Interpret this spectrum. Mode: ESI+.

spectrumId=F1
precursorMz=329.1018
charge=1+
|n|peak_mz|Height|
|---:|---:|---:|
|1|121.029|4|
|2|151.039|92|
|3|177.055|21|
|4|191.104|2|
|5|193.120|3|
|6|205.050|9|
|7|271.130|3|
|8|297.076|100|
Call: Ion formula probably C18H17O6+. Retention time: 3.5 min.
Assigned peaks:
121.029 C7H5O2+
151.039 C8H7O3+
177.055 C10H9O3+
205.050 C11H9O4+
297.076 C17H13O5+ loss of CH4O

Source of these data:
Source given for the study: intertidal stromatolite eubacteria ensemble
Instrument: Q Exactive
Preparation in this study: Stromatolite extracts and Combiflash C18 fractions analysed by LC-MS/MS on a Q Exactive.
Sample: setting: intertidal pool
Dataset: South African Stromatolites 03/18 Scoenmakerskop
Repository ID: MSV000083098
